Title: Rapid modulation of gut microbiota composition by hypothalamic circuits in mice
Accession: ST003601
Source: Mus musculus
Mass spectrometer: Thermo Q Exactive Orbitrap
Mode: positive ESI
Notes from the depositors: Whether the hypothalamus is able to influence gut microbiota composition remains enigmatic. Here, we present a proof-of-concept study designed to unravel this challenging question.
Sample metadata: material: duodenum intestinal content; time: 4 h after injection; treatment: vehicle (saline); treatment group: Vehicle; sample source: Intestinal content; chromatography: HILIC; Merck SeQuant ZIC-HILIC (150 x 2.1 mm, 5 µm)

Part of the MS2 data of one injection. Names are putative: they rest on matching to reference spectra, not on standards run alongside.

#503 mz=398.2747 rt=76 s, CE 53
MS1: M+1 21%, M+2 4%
• 53.0027 — 4 (C3HO+)
• 55.0182 — 5 (C3H3O+)
• 59.0495 — 100 (C3H7O+)
• 67.0542 — 3
• 70.0651 — 5
• 131.0705 — 27 (C6H11O3+)
• 381.2490 — 57 (C18H37O8+)
• 398.2738 — 7 (precursor)
Result: Ion C18H40NO8+, likely [M+NH4]+ of C18H36O8; structure open.

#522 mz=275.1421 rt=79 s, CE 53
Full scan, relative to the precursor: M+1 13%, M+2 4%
• 55.0547 — 8 (C4H7+)
• 58.0655 — 48 (C3H8N+)
• 58.9954 — 26 (C2H3S+)
• 65.0388 — 19 (C5H5+)
• 82.0652 — 13 (C5H8N+)
• 86.0965 — 24 (C5H12N+)
• 99.0265 — 100 (C5H7S+)
• 116.0530 — 16 (C5H10NS+)
• 172.0791 — 8 (C8H14NOS+)
• 275.1425 — 80 (precursor)
Result: Ion C12H23N2O3S+, likely [M+H]+ of C12H22N2O3S; structure open. Likely class: Carboxylic acids and derivatives.
Candidates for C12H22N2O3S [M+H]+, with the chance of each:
CCC(C)C(NC(=O)C1CSC(C)(C)N1)C(=O)O (in silico): 12%
CC(C)CC(NC(=O)C1CSC(C)(C)N1)C(=O)O (in silico): 6%
something else: 82%

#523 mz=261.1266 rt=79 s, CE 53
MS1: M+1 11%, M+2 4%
• 55.0547 — 16 (C4H7+)
• 58.0655 — 50 (C3H8N+)
• 58.9954 — 30 (C2H3S+)
• 65.0388 — 19 (C5H5+)
• 72.0809 — 34 (C4H10N+)
• 82.0652 — 13 (C5H8N+)
• 99.0264 — 100 (C5H7S+)
• 116.0530 — 19 (C5H10NS+)
• 158.0636 — 17 (C7H12NOS+)
• 261.1268 — 91 (precursor)
Result: Ion C11H21N2O3S+, likely [M+H]+ of C11H20N2O3S; structure open. Likely class: Carboxylic acids and derivatives.
Candidates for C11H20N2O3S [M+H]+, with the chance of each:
CC(C)C(NC(=O)C1CSC(C)(C)N1)C(=O)O (in silico): 19%
something else: 81%

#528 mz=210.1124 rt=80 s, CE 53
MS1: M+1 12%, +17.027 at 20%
• 92.0040 — 13
• 108.0808 — 22 (C7H10N+)
• 120.0806 — 13 (C8H10N+)
• 121.0889 — 31 (C8H11N+•)
• 122.0968 — 44 (C8H12N+)
• 152.0708 — 21 (C8H10NO2+)
• 164.1069 — 32 (C10H14NO+)
• 166.0866 — 18 (C9H12NO2+)
• 168.1025 — 19 (C9H14NO2+)
• 210.1127 — 100 (precursor)
Result: Ion C11H16NO3+, likely [M+H]+ of C11H15NO3; structure open. Likely class: Carboxylic acids and derivatives.

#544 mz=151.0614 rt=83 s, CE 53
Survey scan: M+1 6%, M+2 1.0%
• 55.0295 — 7 (C2H3N2+)
• 67.0293 — 3 (C3H3N2+)
• 82.0401 — 5 (C3H4N3+)
• 94.0402 — 5 (C4H4N3+)
• 106.0403 — 3 (C5H4N3+)
• 108.0555 — 3 (C5H6N3+)
• 110.0352 — 11 (C4H4N3O+)
• 124.0507 — 3 (C5H6N3O+)
• 133.0512 — 5 (C6H5N4+)
• 151.0617 — 100 (precursor)
Result: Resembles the [M+H]+ spectrum of Hypoxanthine (O=c1[nH]cnc2[nH]cnc12, m/z 137.0458); the precursor differs by +CH2. Ion C6H7N4O+, neutral C6H6N4O. The link is tentative.

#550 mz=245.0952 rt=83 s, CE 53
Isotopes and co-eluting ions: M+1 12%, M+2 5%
• 55.0547 — 18 (C4H7+)
• 58.9954 — 100 (C2H3S+)
• 72.0809 — 19 (C4H10N+)
• 86.0062 — 18 (C3H4NS+)
• 86.9900 — 14 (C3H3OS+)
• 100.0218 — 13 (C4H6NS+)
• 116.0166 — 60 (C4H6NOS+)
• 123.9633 — 12
• 213.1243 — 21 (C10H17N2O3+)
• 245.0950 — 86 (precursor)
Result: Ion formula C10H17N2O3S+; adduct and structure open. This ion alone may not settle the call.

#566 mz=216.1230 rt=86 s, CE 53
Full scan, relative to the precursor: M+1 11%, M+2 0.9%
• 55.0546 — 8 (C4H7+)
• 67.0545 — 24 (C5H7+)
• 76.0395 — 5 (C2H6NO2+)
• 93.0703 — 5 (C7H9+)
• 95.0857 — 100 (C7H11+)
• 123.0811 — 5 (C8H11O+)
• 141.0909 — 5 (C8H13O2+)
• 159.1017 — 8 (C8H15O3+)
• 216.1233 — 7 (precursor)
Result: Ion formula C10H18NO4+; adduct and structure open.

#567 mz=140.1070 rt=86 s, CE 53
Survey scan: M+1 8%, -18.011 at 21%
• 55.0546 — 5 (C4H7+)
• 58.0655 — 6 (C3H8N+)
• 83.0493 — 8 (C5H7O+)
• 84.0445 — 29 (C4H6NO+)
• 92.0039 — 3
• 95.0854 — 4 (C7H11+)
• 98.0967 — 11 (C6H12N+)
• 122.0966 — 37 (C8H12N+)
• 123.0806 — 4 (C8H11O+)
• 140.1072 — 100 (precursor)
Result: Ion formula C8H14NO+; adduct and structure open.

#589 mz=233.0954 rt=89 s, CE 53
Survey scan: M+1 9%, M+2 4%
• 55.0547 — 8 (C4H7+)
• 58.0655 — 66 (C3H8N+)
• 58.9954 — 34 (C2H3S+)
• 65.0388 — 18 (C5H5+)
• 82.0653 — 11 (C5H8N+)
• 99.0264 — 100 (C5H7S+)
• 116.0530 — 20 (C5H10NS+)
• 130.0322 — 12 (C5H8NOS+)
• 130.0862 — 5 (C6H12NO2+)
• 233.0956 — 74 (precursor)
Result: Ion C9H17N2O3S+, likely [M+H]+ of C9H16N2O3S; structure open.
Candidates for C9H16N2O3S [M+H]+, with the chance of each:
COC(=O)CNC(=O)C1CSC(C)(C)N1: 17%
CC(NC(=O)C1CSC(C)(C)N1)C(=O)O (in silico): 13%
something else: 70%

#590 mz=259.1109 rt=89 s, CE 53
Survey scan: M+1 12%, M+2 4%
• 58.0655 — 43 (C3H8N+)
• 58.9954 — 21 (C2H3S+)
• 65.0389 — 19 (C5H5+)
• 70.0653 — 94 (C4H8N+)
• 82.0652 — 14 (C5H8N+)
• 99.0264 — 100 (C5H7S+)
• 116.0531 — 17 (C5H10NS+)
• 116.0707 — 24 (C5H10NO2+)
• 156.0479 — 17 (C7H10NOS+)
• 259.1113 — 96 (precursor)
Result: Ion C11H19N2O3S+, likely [M+H]+ of C11H18N2O3S; structure open. Likely class: Carboxylic acids and derivatives.
Candidates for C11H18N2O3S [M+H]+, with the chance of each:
CC1(C)NC(C(=O)N2CCCC2C(=O)O)CS1 (in silico): 19%
something else: 81%

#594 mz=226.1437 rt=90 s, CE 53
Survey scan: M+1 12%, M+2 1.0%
• 55.0546 — 14 (C4H7+)
• 67.0545 — 66 (C5H7+)
• 69.0700 — 20 (C5H9+)
• 76.0394 — 33 (C2H6NO2+)
• 79.0543 — 17 (C6H7+)
• 81.0700 — 51 (C6H9+)
• 109.1013 — 100 (C8H13+)
• 123.1169 — 27 (C9H15+)
• 180.1392 — 14 (C11H18NO+)
• 226.1436 — 64 (precursor)
Result: Ion formula C12H20NO3+; adduct and structure open.

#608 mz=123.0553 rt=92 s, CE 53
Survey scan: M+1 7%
• 53.0390 — 5 (C4H5+)
• 78.0340 — 3 (C5H4N+)
• 80.0496 — 53 (C5H6N+)
• 96.0445 — 16 (C5H6NO+)
• 123.0555 — 100 (precursor)
Result: Nicotinamide, C6H6N2O, [M+H]+, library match (level 2). SMILES NC(=O)c1cccnc1

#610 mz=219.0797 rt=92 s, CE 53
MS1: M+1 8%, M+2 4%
• 58.0655 — 95 (C3H8N+)
• 58.9954 — 57 (C2H3S+)
• 65.0388 — 17 (C5H5+)
• 73.0108 — 8 (C3H5S+)
• 82.0652 — 13 (C5H8N+)
• 99.0265 — 100 (C5H7S+)
• 116.0166 — 18 (C4H6NOS+)
• 116.0530 — 18 (C5H10NS+)
• 116.0707 — 16 (C5H10NO2+)
• 219.0800 — 62 (precursor)
Result: Ion formula C8H15N2O3S+; adduct and structure open. Likely class: Carboxylic acids and derivatives.

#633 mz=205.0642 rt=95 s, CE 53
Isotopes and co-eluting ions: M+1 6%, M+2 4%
• 56.0499 — 11 (C3H6N+)
• 58.9954 — 44 (C2H3S+)
• 71.0493 — 35 (C4H7O+)
• 85.0108 — 100 (C4H5S+)
• 99.0442 — 63 (C5H7O2+)
• 102.0373 — 62 (C4H8NS+)
• 102.0551 — 33 (C4H8NO2+)
• 116.0163 — 10 (C4H6NOS+)
• 143.0705 — 29 (C7H11O3+)
• 205.0643 — 31 (precursor)
Result: Ion C7H13N2O3S+, likely [M+H]+ of C7H12N2O3S; structure open. Likely class: Carboxylic acids and derivatives.
Candidates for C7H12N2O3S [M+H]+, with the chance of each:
2-[(2-methyl-1,3-thiazolidine-4-carbonyl)amino]acetic acid, CC1NC(C(=O)NCC(=O)O)CS1: 24%
C=CSCC(N)C(=O)NCC(=O)O (in silico): 4%
something else: 72%

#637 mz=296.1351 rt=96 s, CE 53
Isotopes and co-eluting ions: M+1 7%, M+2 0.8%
• 71.0128 — 3 (C3H3O2+)
• 94.0401 — 3 (C4H4N3+)
• 120.0433 — 5
• 121.0510 — 9 (C5H5N4+)
• 122.0585 — 4
• 149.0699 — 4
• 152.0332 — 3
• 164.0933 — 100 (C7H10N5+ from *n1cnc2c(N(C)C)ncnc21)
• 296.1357 — 39 (precursor)
Result: C12H17N5O4, seen as [M+H]+. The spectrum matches N6,N6-Dimethyladenosine, CN(C)c1ncnc2c1ncn2C1OC(CO)C(O)C1O (MSI level 2). (Nucleosides, nucleotides, and analogues > Purine nucleosides)

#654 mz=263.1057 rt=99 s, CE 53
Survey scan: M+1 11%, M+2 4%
• 55.0546 — 8 (C4H7+)
• 56.0499 — 9 (C3H6N+)
• 58.0655 — 52 (C3H8N+)
• 58.9953 — 29 (C2H3S+)
• 65.0389 — 17 (C5H5+)
• 74.0602 — 12 (C3H8NO+)
• 82.0651 — 11 (C5H8N+)
• 99.0264 — 100 (C5H7S+)
• 116.0528 — 17 (C5H10NS+)
• 263.1061 — 76 (precursor)
Result: Ion C10H19N2O4S+, likely [M+H]+ of C10H18N2O4S; structure open. Likely class: Carboxylic acids and derivatives.
Candidates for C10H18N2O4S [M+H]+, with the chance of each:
CC(O)C(NC(=O)C1CSC(C)(C)N1)C(=O)O (in silico): 15%
something else: 85%

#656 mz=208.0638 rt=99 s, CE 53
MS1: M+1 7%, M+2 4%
• 58.9954 — 100 (C2H3S+)
• 85.0108 — 54 (C4H5S+)
• 86.9901 — 15 (C3H3OS+)
• 102.0374 — 32 (C4H8NS+)
• 104.0708 — 20 (C4H10NO2+)
• 105.0007 — 7 (C3H5O2S+)
• 131.0163 — 6 (C5H7O2S+)
• 148.0429 — 42 (C5H10NO2S+)
• 162.0585 — 51 (C6H12NO2S+)
• 208.0638 — 13 (precursor)
Result: Ion C7H14NO4S+, likely [M+H]+ of C7H13NO4S; structure open. Likely class: Carboxylic acids and derivatives.
Candidates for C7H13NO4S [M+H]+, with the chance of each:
CC(CC(=O)O)NC(CS)C(=O)O (in silico): 21%
COC(=O)C(C)NC(CS)C(=O)O (in silico): 3%
something else: 76%

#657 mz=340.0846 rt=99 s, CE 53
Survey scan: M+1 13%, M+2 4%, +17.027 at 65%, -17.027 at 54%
• 67.0544 — 11 (C5H7+)
• 70.0653 — 19
• 95.0493 — 26 (C6H7O+)
• 103.0543 — 16 (C8H7+)
• 105.0702 — 21 (C8H9+)
• 107.0494 — 26 (C7H7O+)
• 115.0544 — 22 (C9H7+)
• 123.0442 — 92 (C7H7O2+)
• 133.0650 — 51 (C9H9O+)
• 323.0586 — 100 (C15H15O6S+)
Result: Ion C15H18NO6S+, likely [M+NH4]+ of C15H14O6S; structure open.
Candidates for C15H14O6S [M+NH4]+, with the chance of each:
O=S(=O)(O)Oc1ccc(C2COc3cc(O)ccc3C2)cc1: 10%
O=S(=O)(O)Oc1cccc(C2CCc3ccc(O)cc3O2)c1 (in silico): 9%
something else: 81%

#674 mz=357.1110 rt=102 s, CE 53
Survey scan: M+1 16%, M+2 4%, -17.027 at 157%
• 79.0543 — 12 (C6H7+)
• 95.0493 — 17 (C6H7O+)
• 103.0543 — 11 (C8H7+)
• 105.0699 — 28 (C8H9+)
• 107.0492 — 28 (C7H7O+)
• 115.0542 — 15 (C9H7+)
• 123.0442 — 100 (C7H7O2+)
• 133.0649 — 57 (C9H9O+)
• 243.1017 — 41
• 323.0583 — 81
Result: Ion formula C15H21N2O6S+; adduct and structure open. This ion alone may not settle the call.

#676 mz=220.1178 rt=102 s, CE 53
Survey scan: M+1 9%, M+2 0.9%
• 67.0544 — 17 (C5H7+)
• 70.0289 — 21 (C3H4NO+)
• 72.0445 — 14 (C3H6NO+)
• 85.0649 — 13 (C5H9O+)
• 90.0551 — 100 (C3H8NO2+)
• 116.0343 — 18 (C4H6NO3+ from *C(=O)NCCC(=O)O)
• 124.0759 — 20 (C7H10NO+)
• 184.0970 — 20 (C9H14NO3+)
• 202.1076 — 34 (C9H16NO4+)
• 220.1181 — 68 (precursor)
Result: [M+H]+, C9H17NO5, CC(C)(CO)C(O)C(=O)NCCC(=O)O, pantothenic acid [level 2]

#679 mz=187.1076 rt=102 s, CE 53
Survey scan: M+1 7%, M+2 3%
• 70.0653 — 100 (C4H8N+)
• 86.0964 — 4
• 98.0600 — 4 (C5H8NO+)
• 115.0867 — 11 (C5H11N2O+)
• 127.0866 — 11 (C6H11N2O+)
• 130.0864 — 23 (C6H12NO2+)
• 187.1075 — 20 (precursor)
Result: Ion C8H15N2O3+, likely [M+H]+ of C8H14N2O3; structure open.

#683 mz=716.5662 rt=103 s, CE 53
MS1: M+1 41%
• 55.0546 — 21 (C4H7+)
• 56.0499 — 23 (C3H6N+)
• 67.0545 — 22 (C5H7+)
• 79.0544 — 15 (C6H7+)
• 81.0575 — 13
• 82.0652 — 54 (C5H8N+)
• 264.2687 — 100 (C18H34N+)
• 536.5035 — 36 (C34H66NO3+)
• 554.5147 — 15 (C34H68NO4+)
• 698.5569 — 83 (C40H76NO8+)
Result: Ion C40H78NO9+, likely [M+H]+ of C40H77NO9; structure open. Likely class: Sphingolipids.

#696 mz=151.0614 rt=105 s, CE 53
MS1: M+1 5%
• 55.0294 — 6 (C2H3N2+)
• 67.0293 — 3
• 69.0449 — 3 (C3H5N2+)
• 82.0400 — 4 (C3H4N3+)
• 94.0401 — 3 (C4H4N3+)
• 106.0398 — 3 (C5H4N3+)
• 110.0351 — 13 (C4H4N3O+)
• 124.0504 — 4 (C5H6N3O+)
• 133.0511 — 5 (C6H5N4+)
• 151.0617 — 100 (precursor)
Result: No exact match. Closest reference: 3-methyladenine, Cn1cnc(N)c2ncnc1-2 ([M+H]+ 150.0774), shifted by +0.9840 (+O -HN). Formula C6H6N4O, [M+H]+. The link is tentative.

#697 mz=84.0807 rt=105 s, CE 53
• 53.0024 — 19
• 56.0498 — 49 (C3H6N+)
• 84.0808 — 100 (precursor)
Result: Ion formula C5H10N+; adduct and structure open.
Candidates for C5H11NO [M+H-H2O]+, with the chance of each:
Isovaleramide, CC(C)CC(N)=O: 20%
N-Butylformamide, CCCCNC=O: 5%
something else: 75%

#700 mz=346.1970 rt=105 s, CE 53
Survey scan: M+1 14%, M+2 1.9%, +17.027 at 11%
• 56.0499 — 29 (C3H6N+)
• 58.0654 — 10 (C3H8N+)
• 74.0602 — 100 (C3H8NO+)
• 86.0603 — 11 (C4H8NO+)
• 86.0965 — 34 (C5H12N+)
• 110.0604 — 5 (C6H8NO+)
• 132.1019 — 7 (C6H14NO2+)
• 215.1026 — 26 (C9H15N2O4+)
• 233.1501 — 30 (C10H21N2O4+)
• 328.1868 — 63 (C15H26N3O5+)
Result: Ion C15H28N3O6+, likely [M+H]+ of C15H27N3O6; structure open. Likely class: Carboxylic acids and derivatives.

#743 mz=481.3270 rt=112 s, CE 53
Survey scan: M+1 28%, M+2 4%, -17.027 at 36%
• 91.0543 — 17 (C7H7+)
• 105.0700 — 13 (C8H9+)
• 142.0779 — 11 (C11H10+•)
• 157.1013 — 10 (C12H13+)
• 209.1326 — 15 (C16H17+)
• 317.2268 — 11 (C24H29+)
• 335.2377 — 11 (C24H31O+)
• 446.2909 — 12 (C26H40NO5+)
• 464.3013 — 100 (C26H42NO6+)
• 481.3290 — 12 (precursor)
Result: Ion C26H45N2O6+, likely [M+NH4]+ of C26H41NO6; structure open.
Candidates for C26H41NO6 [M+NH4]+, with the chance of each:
7-oxo-glycodeoxycholate, CC(CCC(=O)NCC(=O)O)C1CCC2C3C(=O)CC4CC(O)CCC4(C)C3CC(O)C12C: 12%
something else: 88%

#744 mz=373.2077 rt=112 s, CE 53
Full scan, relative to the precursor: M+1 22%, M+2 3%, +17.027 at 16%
• 55.0547 — 23 (C4H7+)
• 72.0809 — 100 (C4H10N+)
• 86.0601 — 20 (C4H8NO+)
• 114.0551 — 25 (C5H8NO2+)
• 115.0869 — 16 (C5H11N2O+)
• 118.0863 — 16 (C5H12NO2+)
• 185.0922 — 41 (C8H13N2O3+)
• 189.1238 — 27 (C8H17N2O3+)
• 256.1290 — 79 (C11H18N3O4+)
• 284.1610 — 22 (C13H22N3O4+)
Result: Ion C16H29N4O6+, likely [M+H]+ of C16H28N4O6; structure open.
Candidates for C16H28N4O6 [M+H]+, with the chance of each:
CC(=O)NC(C)C(=O)NC(C)C(=O)NC(C)C(=O)NC(C(=O)O)C(C)C (in silico): 17%
CC(=O)NC(C)C(=O)NC(C)C(=O)NC(C(=O)NC(C)C(=O)O)C(C)C: 4%
something else: 79%

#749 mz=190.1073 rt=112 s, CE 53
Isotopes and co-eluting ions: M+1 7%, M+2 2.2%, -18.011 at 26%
• 55.0547 — 41 (C4H7+)
• 58.9954 — 58
• 59.0495 — 32 (C3H7O+)
• 67.0544 — 17 (C5H7+)
• 69.0701 — 100 (C5H9+)
• 76.0394 — 61 (C2H6NO2+)
• 101.0419 — 17
• 144.1017 — 26 (C7H14NO2+)
• 154.0866 — 50 (C8H12NO2+)
• 172.0968 — 72 (C8H14NO3+)
Result: Ion formula C8H16NO4+; adduct and structure open.

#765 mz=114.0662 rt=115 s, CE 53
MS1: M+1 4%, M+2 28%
• 55.9359 — 1
• 67.9709 — 1
• 71.0322 — 1
• 72.0445 — 2 (C3H6NO+)
• 86.0601 — 2
• 86.0714 — 7 (C3H8N3+)
• 104.0819 — 3
• 114.0664 — 100 (precursor)
Result: Ion formula C4H8N3O+; adduct and structure open.
Candidates, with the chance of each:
Creatine, CN(CC(=O)O)C(=N)N as [M+H-H2O]+: 30%
Creatinine, CN1CC(=O)NC1=N as [M+H]+: 16%
something else: 54%

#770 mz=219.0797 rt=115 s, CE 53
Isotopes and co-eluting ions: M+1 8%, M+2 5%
• 58.0655 — 92 (C3H8N+)
• 58.9954 — 65 (C2H3S+)
• 65.0388 — 22 (C5H5+)
• 82.0651 — 13 (C5H8N+)
• 86.9901 — 11 (C3H3OS+)
• 99.0264 — 100 (C5H7S+)
• 116.0165 — 19 (C4H6NOS+)
• 116.0534 — 23 (C5H10NS+)
• 116.0709 — 16 (C5H10NO2+)
• 219.0798 — 62 (precursor)
Result: Ion C8H15N2O3S+, likely [M+H]+ of C8H14N2O3S; structure open. Likely class: Carboxylic acids and derivatives.
Candidates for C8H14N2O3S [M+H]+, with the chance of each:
CC1(C)NC(C(=O)NCC(=O)O)CS1 (in silico): 11%
CCC1NC(C(=O)NCC(=O)O)CS1 (in silico): 6%
C=CCSCC(N)C(=O)NCC(=O)O (in silico): 3%
something else: 80%

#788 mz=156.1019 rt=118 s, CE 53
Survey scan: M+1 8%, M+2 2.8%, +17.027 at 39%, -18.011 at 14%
• 67.0545 — 11 (C5H7+)
• 69.0701 — 19 (C5H9+)
• 92.0036 — 8
• 94.0653 — 11 (C6H8N+)
• 95.0732 — 6
• 108.0807 — 7 (C7H10N+)
• 110.0965 — 50 (C7H12N+)
• 128.1071 — 36 (C7H14NO+)
• 138.0917 — 39 (C8H12NO+)
• 156.1022 — 100 (precursor)
Result: Ion C8H14NO2+, likely [M+H]+ of C8H13NO2; structure open.

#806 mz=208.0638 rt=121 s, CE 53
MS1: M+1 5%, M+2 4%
• 58.9954 — 100 (C2H3S+)
• 85.0108 — 44 (C4H5S+)
• 86.9900 — 16 (C3H3OS+)
• 102.0374 — 22 (C4H8NS+)
• 104.0708 — 20 (C4H10NO2+)
• 105.0007 — 8 (C3H5O2S+)
• 121.0843 — 8
• 148.0425 — 41 (C5H10NO2S+)
• 162.0585 — 41 (C6H12NO2S+)
• 208.0636 — 21 (precursor)
Result: Ion C7H14NO4S+, likely [M+H]+ of C7H13NO4S; structure open. Likely class: Carboxylic acids and derivatives.
Candidates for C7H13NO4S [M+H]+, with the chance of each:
CC(CC(=O)O)NC(CS)C(=O)O (in silico): 21%
COC(=O)C(C)NC(CS)C(=O)O (in silico): 3%
something else: 76%

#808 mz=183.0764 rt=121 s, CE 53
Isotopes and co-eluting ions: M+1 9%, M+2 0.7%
• 65.0388 — 12 (C5H5+)
• 92.0498 — 11 (C6H6N+)
• 94.0653 — 14 (C6H8N+)
• 119.0606 — 97 (C7H7N2+)
• 147.0556 — 18 (C8H7N2O+)
• 148.0632 — 14 (C8H8N2O+•)
• 149.0712 — 80
• 165.0661 — 96 (C8H9N2O2+)
• 166.0740 — 15 (C8H10N2O2+•)
• 183.0767 — 100 (precursor)
Result: Ion C8H11N2O3+, likely [M+H]+ of C8H10N2O3; structure open.
Candidates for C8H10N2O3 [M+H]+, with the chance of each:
Cc1ncc(CO)c(C=NO)c1O: 39%
Cc1c(CO)cnc(C=NO)c1O: 8%
something else: 53%

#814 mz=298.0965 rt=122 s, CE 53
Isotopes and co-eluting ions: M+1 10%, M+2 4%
• 61.0110 — 11 (C2H5S+)
• 75.0263 — 5 (C3H7S+)
• 92.0040 — 6
• 92.0244 — 3
• 94.0401 — 4 (C4H4N3+)
• 119.0353 — 16 (C5H3N4+)
• 136.0620 — 100 (C5H6N5+ protonated adenine)
• 137.0458 — 8 (C5H5N4O+)
• 298.0972 — 17 (precursor)
Result: Putatively 5'-methylthioadenosine (C11H15N5O3S, [M+H]+): CSCC1OC(n2cnc3c(N)ncnc32)C(O)C1O

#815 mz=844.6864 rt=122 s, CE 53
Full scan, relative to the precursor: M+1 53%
• 60.0447 — 42 (C2H6NO+)
• 67.0544 — 13 (C5H7+)
• 79.0545 — 7 (C6H7+)
• 81.0699 — 9 (C6H9+)
• 86.0601 — 8 (C4H8NO+)
• 92.0040 — 9
• 264.2690 — 12 (C18H34N+)
• 282.2786 — 7 (C18H36NO+)
• 682.6347 — 100 (C42H84NO5+)
• 844.6804 — 8 (precursor)
Result: Ion formula C48H94NO10+; adduct and structure open.

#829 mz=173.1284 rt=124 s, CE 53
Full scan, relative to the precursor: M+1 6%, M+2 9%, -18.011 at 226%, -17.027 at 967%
• 69.0700 — 4
• 71.8888 — 4
• 72.0810 — 14 (C4H10N+)
• 86.0966 — 100 (C5H12N+)
• 92.0043 — 18
• 114.0916 — 20 (C6H12NO+)
• 129.9146 — 5
• 131.1178 — 12 (C6H15N2O+)
• 132.1021 — 19 (C6H14NO2+)
• 173.1288 — 5 (precursor)
Result: Ion C8H17N2O2+, likely [M+H]+ of C8H16N2O2; structure open. Likely class: Carboxylic acids and derivatives.

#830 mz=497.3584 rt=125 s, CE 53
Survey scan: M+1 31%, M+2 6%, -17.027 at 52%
• 79.0542 — 15 (C6H7+)
• 81.0700 — 15 (C6H9+)
• 90.0551 — 20 (C3H8NO2+)
• 91.0544 — 31 (C7H7+)
• 93.0700 — 12 (C7H9+)
• 105.0700 — 25 (C8H9+)
• 143.0856 — 14 (C11H11+)
• 209.1325 — 16 (C16H17+)
• 462.3219 — 17 (C27H44NO5+)
• 480.3328 — 100 (C27H46NO6+)
Result: Ion C27H49N2O6+, likely [M+NH4]+ of C27H45NO6; structure open. Likely class: Steroids and steroid derivatives.

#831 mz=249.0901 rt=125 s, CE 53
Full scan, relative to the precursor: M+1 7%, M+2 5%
• 55.0545 — 9 (C4H7+)
• 58.0655 — 51 (C3H8N+)
• 58.9954 — 27 (C2H3S+)
• 60.0447 — 9 (C2H6NO+)
• 65.0388 — 14 (C5H5+)
• 68.0495 — 5 (C4H6N+)
• 82.0651 — 12 (C5H8N+)
• 99.0264 — 100 (C5H7S+)
• 116.0530 — 22 (C5H10NS+)
• 249.0904 — 67 (precursor)
Result: Ion C9H17N2O4S+, likely [M+H]+ of C9H16N2O4S; structure open. Likely class: Carboxylic acids and derivatives.
Candidates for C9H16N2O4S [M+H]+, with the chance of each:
CC1(C)NC(C(=O)NC(CO)C(=O)O)CS1 (in silico): 19%
something else: 81%
